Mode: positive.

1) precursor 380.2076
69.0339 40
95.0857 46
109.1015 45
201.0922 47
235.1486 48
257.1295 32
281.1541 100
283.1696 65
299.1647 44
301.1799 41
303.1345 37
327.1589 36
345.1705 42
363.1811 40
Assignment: Composition C20H30NO6+; not identified further. Estimated probability 0.98. RT 3.1 min.
Assigned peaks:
- 69.0339 C4H5O+
- 95.0857 C7H11+
- 109.1015 C8H13+
- 201.0922 C13H13O2+
- 235.1486 C18H19+
- 281.1541 C19H21O2+ (loss of CH9NO4)
- 283.1696 C19H23O2+ (loss of CH7NO4)
- 299.1647 C19H23O3+ (loss of CH7NO3)
- 301.1799 C19H25O3+ (loss of CH5NO3)
- 327.1589 C20H23O4+ (loss of 2 H2O + NH3)
- 345.1705 C20H25O5+ (loss of H2O + NH3)
- 363.1811 C20H27O6+ (loss of NH3)

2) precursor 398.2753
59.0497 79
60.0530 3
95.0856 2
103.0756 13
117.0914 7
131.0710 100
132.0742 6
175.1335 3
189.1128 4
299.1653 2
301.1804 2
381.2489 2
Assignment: Likely formula C18H36O8 ([M+NH4]+, ion C18H40NO8+). Class: Organooxygen compounds. Estimated probability 0.99. RT 3.2 min.
Assigned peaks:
- 59.0497 C3H7O+
- 103.0756 C5H11O2+
- 117.0914 C6H13O2+
- 131.0710 C6H11O3+
Candidates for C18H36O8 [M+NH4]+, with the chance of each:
- CC(O)COC(C)COC(C)COC(C)COC(C)COC(C)C(=O)O (in silico), p=0.20
- CC(O)COC(C)COC(C)COC(C)C(=O)OC(C)COC(C)CO, p=0.03
- something else, p=0.77

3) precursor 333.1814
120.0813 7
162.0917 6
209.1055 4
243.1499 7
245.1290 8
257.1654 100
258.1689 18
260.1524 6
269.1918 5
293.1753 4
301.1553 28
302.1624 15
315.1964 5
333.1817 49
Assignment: Likely formula C18H24N2O4 ([M+H]+, ion C18H25N2O4+). Estimated probability 0.95. RT 3.3 min.
Assigned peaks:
- 120.0813 C8H10N+
- 162.0917 C10H12NO+
- 243.1499 C15H19N2O+ (loss of C3H6O3)
- 245.1290 C14H17N2O2+ (loss of C4H8O2)
- 257.1654 C16H21N2O+ (loss of C2H4O3)
- 293.1753 C17H25O4+ (loss of CN2)
- 301.1553 C17H21N2O3+ (loss of CH4O)
- 302.1624 C17H22N2O3+•
- 333.1817 precursor

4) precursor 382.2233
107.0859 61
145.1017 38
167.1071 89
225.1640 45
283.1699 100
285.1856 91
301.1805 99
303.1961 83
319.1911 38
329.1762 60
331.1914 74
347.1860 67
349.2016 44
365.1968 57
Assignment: Likely formula C20H28O6 ([M+NH4]+, ion C20H32NO6+). Estimated probability 0.96. RT 3.3 min.
Assigned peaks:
- 107.0859 C8H11+
- 145.1017 C11H13+
- 167.1071 C10H15O2+
- 225.1640 C17H21+
- 283.1699 C19H23O2+ (loss of CH9NO4)
- 285.1856 C19H25O2+ (loss of CH7NO4)
- 301.1805 C19H25O3+ (loss of CH7NO3)
- 303.1961 C19H27O3+ (loss of CH5NO3)
- 319.1911 C19H27O4+ (loss of CH5NO2)
- 329.1762 C20H25O4+ (loss of 2 H2O + NH3)
- 347.1860 C20H27O5+ (loss of H2O + NH3)
- 365.1968 C20H29O6+ (loss of NH3)

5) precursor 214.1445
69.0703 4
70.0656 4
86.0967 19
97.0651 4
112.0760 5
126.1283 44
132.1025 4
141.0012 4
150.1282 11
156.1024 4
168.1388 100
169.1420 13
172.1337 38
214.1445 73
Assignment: Likely formula C11H19NO3 ([M+H]+, ion C11H20NO3+). Class: Carboxylic acids and derivatives. Estimated probability 0.97. RT 3.3 min.
Assigned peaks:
- 70.0656 C4H8N+
- 86.0967 C5H12N+
- 97.0651 C6H9O+
- 112.0760 C6H10NO+
- 126.1283 C8H16N+ (loss of C3H4O3)
- 132.1025 C6H14NO2+ (loss of C5H6O)
- 150.1282 C10H16N+ (loss of CH2O2 + H2O)
- 168.1388 C10H18NO+ (loss of CH2O2)
- 172.1337 C9H18NO2+ (loss of C2H2O)
- 214.1445 precursor
Candidates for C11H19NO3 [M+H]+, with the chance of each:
- 4-methyl-2-[[(Z)-4-oxopent-2-en-2-yl]amino]pentanoic acid, CC(=O)C=C(C)NC(CC(C)C)C(=O)O, p=0.30
- CCC(C)C(NC(C)=CC(C)=O)C(=O)O (in silico), p=0.03
- something else, p=0.67

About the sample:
Organism: Mus musculus
Instrument: Q-Exactive
Preparation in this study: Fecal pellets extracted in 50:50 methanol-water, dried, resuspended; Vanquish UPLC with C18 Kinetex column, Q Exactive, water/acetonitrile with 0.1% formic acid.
Material: feces
Data set: assorted dataset
